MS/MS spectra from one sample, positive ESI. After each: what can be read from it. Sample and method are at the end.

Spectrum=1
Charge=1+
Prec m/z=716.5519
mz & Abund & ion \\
57.071 & 0.11 & C4H9+ \\
69.034 & 0.02 &  \\
71.086 & 0.03 &  \\
73.029 & 0.02 &  \\
74.097 & 0.69 &  \\
87.044 & 0.06 & C4H7O2+ \\
89.060 & 1.00 & C4H9O2+ \\
130.087 & 0.03 &  \\
131.070 & 0.03 &  \\
133.086 & 0.45 & C6H13O3+ \\
177.112 & 0.10 & C8H17O4+ \\
223.153 & 0.02 &  \\
265.098 & 0.02 &  \\
303.347 & 0.03 &  \\
354.721 & 0.02 &  \\
Assignment: The ion is C36H78NO12+. Class: Organooxygen compounds. Retention time: 10.8 min.

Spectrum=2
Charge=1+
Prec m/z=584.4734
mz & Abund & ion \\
57.071 & 0.04 & C4H9+ \\
71.086 & 0.01 &  \\
73.065 & 0.01 &  \\
74.097 & 0.24 &  \\
87.045 & 0.03 &  \\
89.060 & 1.00 & C4H9O2+ \\
107.071 & 0.01 &  \\
130.086 & 0.02 &  \\
131.071 & 0.01 &  \\
133.086 & 0.52 & C6H13O3+ \\
177.112 & 0.13 & C8H17O4+ \\
216.789 & 0.03 &  \\
283.175 & 0.01 &  \\
371.229 & 0.04 &  \\
Assignment: The ion is C30H66NO9+. Retention time: 10.8 min.

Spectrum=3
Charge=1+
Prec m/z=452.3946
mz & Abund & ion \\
57.071 & 0.09 & C4H9+ \\
71.086 & 0.06 & C5H11+ \\
74.097 & 0.54 &  \\
75.101 & 0.03 &  \\
89.060 & 1.00 &  \\
95.086 & 0.03 &  \\
133.086 & 0.45 &  \\
177.112 & 0.09 &  \\
195.123 & 0.03 &  \\
217.024 & 0.22 &  \\
239.149 & 0.23 & C10H23O6+ \\
303.326 & 0.05 &  \\
Assignment: The ion is C24H54NO6+. Retention time: 10.9 min.

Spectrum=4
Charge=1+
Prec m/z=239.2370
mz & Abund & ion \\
57.071 & 0.50 & C4H9+ \\
69.071 & 0.15 & C5H9+ \\
81.071 & 0.08 & C6H9+ \\
89.060 & 0.16 &  \\
95.086 & 0.08 & C7H11+ \\
97.102 & 1.00 & C7H13+ \\
99.081 & 0.13 & C6H11O+ \\
109.101 & 0.09 & C8H13+ \\
123.117 & 0.09 & C9H15+ \\
125.133 & 0.07 & C9H17+ \\
141.128 & 0.13 & C9H17O+ (loss of C7H14) \\
169.101 & 0.07 &  \\
171.070 & 0.05 &  \\
179.069 & 0.06 &  \\
197.133 & 0.11 &  \\
239.237 & 0.92 & precursor \\
Assignment: The ion is C16H31O+. Retention time: 10.9 min.

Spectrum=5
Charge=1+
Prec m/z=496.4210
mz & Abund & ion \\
57.071 & 0.25 & C4H9+ \\
69.070 & 0.02 &  \\
71.086 & 0.25 & C5H11+ \\
73.065 & 0.05 & C4H9O+ \\
74.097 & 0.28 &  \\
83.086 & 0.02 &  \\
85.102 & 0.15 & C6H13+ \\
87.045 & 0.03 &  \\
89.060 & 1.00 &  \\
97.102 & 0.03 &  \\
99.117 & 0.02 &  \\
107.071 & 0.02 &  \\
111.117 & 0.01 &  \\
113.133 & 0.01 &  \\
117.091 & 0.01 &  \\
130.086 & 0.02 &  \\
133.086 & 0.37 &  \\
177.112 & 0.08 &  \\
195.122 & 0.02 &  \\
239.149 & 0.01 &  \\
283.175 & 0.04 & C12H27O7+ \\
303.325 & 0.01 &  \\
Assignment: The ion is C26H58NO7+. Retention time: 10.9 min.

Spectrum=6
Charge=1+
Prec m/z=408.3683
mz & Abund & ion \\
55.067 & 0.05 &  \\
57.071 & 0.28 & C4H9+ \\
71.086 & 0.24 & C5H11+ \\
73.002 & 0.04 &  \\
74.097 & 0.40 &  \\
85.102 & 0.14 & C6H13+ \\
89.060 & 1.00 &  \\
107.071 & 0.09 & C4H11O3+ \\
133.086 & 0.36 &  \\
151.096 & 0.06 &  \\
177.112 & 0.08 &  \\
195.123 & 0.27 & C8H19O5+ \\
217.938 & 0.11 &  \\
217.964 & 0.15 &  \\
303.332 & 0.06 &  \\
391.343 & 0.06 & C22H47O5+ (loss of NH3) \\
Assignment: The ion is C22H50NO5+. Class: Organooxygen compounds. Retention time: 11.0 min.

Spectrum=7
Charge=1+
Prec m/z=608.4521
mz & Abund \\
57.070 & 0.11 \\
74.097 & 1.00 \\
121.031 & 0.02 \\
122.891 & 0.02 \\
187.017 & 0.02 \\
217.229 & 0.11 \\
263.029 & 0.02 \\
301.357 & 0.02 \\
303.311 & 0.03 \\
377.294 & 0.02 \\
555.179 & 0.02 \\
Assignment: Not annotated. Retention time: 11.0 min.

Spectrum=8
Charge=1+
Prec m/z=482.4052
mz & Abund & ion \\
57.071 & 0.14 & C4H9+ \\
74.097 & 1.00 &  \\
76.062 & 0.05 &  \\
80.920 & 0.06 &  \\
89.060 & 0.75 &  \\
103.914 & 0.05 &  \\
132.932 & 0.06 &  \\
133.086 & 0.38 &  \\
167.912 & 0.05 &  \\
199.111 & 0.06 &  \\
258.323 & 0.05 &  \\
283.173 & 0.12 &  \\
287.793 & 0.05 &  \\
Assignment: The ion is C25H56NO7+. Retention time: 11.1 min.

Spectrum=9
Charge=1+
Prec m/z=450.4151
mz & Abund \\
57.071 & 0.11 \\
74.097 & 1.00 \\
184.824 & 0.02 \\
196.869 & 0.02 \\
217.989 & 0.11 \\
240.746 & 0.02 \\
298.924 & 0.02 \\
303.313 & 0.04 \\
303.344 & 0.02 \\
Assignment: No confident match or formula. Retention time: 11.1 min.

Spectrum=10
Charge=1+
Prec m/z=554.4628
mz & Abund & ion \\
57.071 & 0.22 & C4H9+ \\
71.086 & 0.16 & C5H11+ \\
73.065 & 0.04 &  \\
74.097 & 1.00 &  \\
83.087 & 0.04 &  \\
85.102 & 0.11 & C6H13+ \\
87.045 & 0.03 &  \\
89.060 & 0.48 &  \\
97.101 & 0.03 &  \\
111.062 & 0.03 &  \\
130.086 & 0.03 &  \\
133.086 & 0.23 &  \\
177.112 & 0.06 &  \\
277.932 & 0.03 &  \\
303.327 & 0.09 &  \\
539.254 & 0.04 &  \\
Assignment: The ion is C29H64NO8+. Retention time: 11.1 min.

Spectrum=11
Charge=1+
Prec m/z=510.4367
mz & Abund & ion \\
57.071 & 0.29 & C4H9+ \\
71.086 & 0.26 & C5H11+ \\
74.097 & 1.00 &  \\
83.086 & 0.05 & C6H11+ \\
84.946 & 0.04 &  \\
85.102 & 0.16 & C6H13+ \\
85.107 & 0.04 &  \\
87.045 & 0.06 & C4H7O2+ \\
89.060 & 0.84 &  \\
97.002 & 0.05 &  \\
133.086 & 0.34 &  \\
146.056 & 0.05 &  \\
151.096 & 0.05 & C6H15O4+ \\
177.112 & 0.09 &  \\
242.227 & 0.04 &  \\
303.331 & 0.13 &  \\
Assignment: The ion is C27H60NO7+. Retention time: 11.1 min.

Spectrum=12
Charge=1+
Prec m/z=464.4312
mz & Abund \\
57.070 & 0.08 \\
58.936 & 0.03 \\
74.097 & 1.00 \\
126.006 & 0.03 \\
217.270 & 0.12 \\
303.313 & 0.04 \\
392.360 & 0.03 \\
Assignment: Unassigned. Retention time: 11.3 min.

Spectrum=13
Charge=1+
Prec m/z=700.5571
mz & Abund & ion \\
55.055 & 0.02 &  \\
57.071 & 0.35 & C4H9+ \\
69.070 & 0.04 & C5H9+ \\
71.086 & 0.28 & C5H11+ \\
73.066 & 0.10 & C4H9O+ \\
74.097 & 0.50 &  \\
83.086 & 0.05 & C6H11+ \\
85.102 & 0.23 & C6H13+ \\
87.044 & 0.08 & C4H7O2+ \\
89.060 & 1.00 & C4H9O2+ \\
97.102 & 0.05 & C7H13+ \\
99.117 & 0.03 &  \\
107.071 & 0.02 &  \\
108.149 & 0.02 &  \\
111.117 & 0.04 &  \\
117.091 & 0.03 &  \\
130.051 & 0.02 &  \\
130.087 & 0.02 &  \\
131.072 & 0.02 &  \\
133.086 & 0.34 & C6H13O3+ \\
148.959 & 0.02 &  \\
177.112 & 0.09 & C8H17O4+ \\
256.031 & 0.02 &  \\
303.320 & 0.03 &  \\
392.383 & 0.02 &  \\
553.337 & 0.02 &  \\
Assignment: The ion is C36H78NO11+. Class: Organooxygen compounds. Retention time: 11.3 min.

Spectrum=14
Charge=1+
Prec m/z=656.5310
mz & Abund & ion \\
55.055 & 0.02 &  \\
57.071 & 0.31 & C4H9+ \\
69.071 & 0.05 & C5H9+ \\
71.086 & 0.32 & C5H11+ \\
72.081 & 0.02 &  \\
73.065 & 0.09 & C4H9O+ \\
74.097 & 0.42 &  \\
83.086 & 0.05 & C6H11+ \\
85.102 & 0.22 & C6H13+ \\
87.045 & 0.06 & C4H7O2+ \\
89.060 & 1.00 &  \\
97.102 & 0.04 & C7H13+ \\
99.117 & 0.02 &  \\
107.071 & 0.02 &  \\
111.117 & 0.03 &  \\
117.091 & 0.04 & C6H13O2+ \\
130.087 & 0.02 &  \\
133.086 & 0.33 &  \\
145.085 & 0.02 &  \\
177.112 & 0.09 &  \\
376.930 & 0.02 &  \\
Assignment: The ion is C34H74NO10+. Retention time: 11.3 min.

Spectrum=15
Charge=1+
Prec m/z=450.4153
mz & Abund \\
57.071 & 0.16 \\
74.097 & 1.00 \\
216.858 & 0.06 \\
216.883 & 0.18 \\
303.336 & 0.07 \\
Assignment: Unknown. Retention time: 11.3 min.

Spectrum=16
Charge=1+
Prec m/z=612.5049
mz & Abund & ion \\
57.071 & 0.34 & C4H9+ \\
69.070 & 0.05 & C5H9+ \\
70.058 & 0.02 &  \\
71.086 & 0.32 & C5H11+ \\
73.066 & 0.08 & C4H9O+ \\
74.097 & 0.54 &  \\
83.086 & 0.04 &  \\
85.102 & 0.22 & C6H13+ \\
87.045 & 0.05 & C4H7O2+ \\
89.060 & 1.00 &  \\
97.102 & 0.04 & C7H13+ \\
99.118 & 0.04 &  \\
107.071 & 0.03 &  \\
108.137 & 0.02 &  \\
111.118 & 0.03 &  \\
117.091 & 0.04 & C6H13O2+ \\
130.087 & 0.03 &  \\
133.086 & 0.34 &  \\
177.113 & 0.10 &  \\
198.065 & 0.02 &  \\
296.712 & 0.02 &  \\
430.215 & 0.02 &  \\
471.420 & 0.02 &  \\
Assignment: The ion is C32H70NO9+. Retention time: 11.3 min.

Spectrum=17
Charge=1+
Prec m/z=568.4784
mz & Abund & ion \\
55.055 & 0.01 &  \\
57.071 & 0.33 & C4H9+ \\
69.071 & 0.04 &  \\
71.086 & 0.29 & C5H11+ \\
73.065 & 0.07 & C4H9O+ \\
74.097 & 0.29 &  \\
83.086 & 0.05 & C6H11+ \\
85.102 & 0.20 & C6H13+ \\
87.045 & 0.05 & C4H7O2+ \\
89.060 & 1.00 &  \\
90.055 & 0.03 &  \\
91.076 & 0.01 &  \\
97.102 & 0.06 & C7H13+ \\
99.117 & 0.03 &  \\
107.071 & 0.02 &  \\
111.117 & 0.02 &  \\
113.133 & 0.01 &  \\
117.091 & 0.03 &  \\
127.148 & 0.01 &  \\
130.087 & 0.02 &  \\
133.086 & 0.34 &  \\
177.113 & 0.07 &  \\
221.139 & 0.01 &  \\
239.150 & 0.02 &  \\
327.202 & 0.02 &  \\
Assignment: The ion is C30H66NO8+. Retention time: 11.3 min.

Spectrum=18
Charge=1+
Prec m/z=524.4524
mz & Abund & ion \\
55.055 & 0.01 &  \\
57.071 & 0.31 & C4H9+ \\
69.071 & 0.04 &  \\
71.086 & 0.31 & C5H11+ \\
73.065 & 0.07 & C4H9O+ \\
74.097 & 0.24 &  \\
83.086 & 0.04 & C6H11+ \\
85.102 & 0.22 & C6H13+ \\
87.044 & 0.03 &  \\
89.060 & 1.00 &  \\
97.102 & 0.05 & C7H13+ \\
99.117 & 0.03 &  \\
107.071 & 0.03 &  \\
111.117 & 0.02 &  \\
113.133 & 0.02 &  \\
117.091 & 0.03 &  \\
125.133 & 0.02 &  \\
130.086 & 0.03 &  \\
133.086 & 0.39 &  \\
177.112 & 0.07 &  \\
218.857 & 0.02 &  \\
218.882 & 0.02 &  \\
239.147 & 0.01 &  \\
283.175 & 0.03 &  \\
Assignment: The ion is C28H62NO7+. Retention time: 11.4 min.

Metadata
Source given for the study: environmental samples
Mass spectrometer: Q Exactive HF
Preparation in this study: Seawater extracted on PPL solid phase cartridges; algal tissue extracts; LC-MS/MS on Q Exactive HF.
Run details: extract: PPL solid phase extraction; material: seawater dissolved organic matter; setting: kelp forest site 1; water position: Mid_water
Data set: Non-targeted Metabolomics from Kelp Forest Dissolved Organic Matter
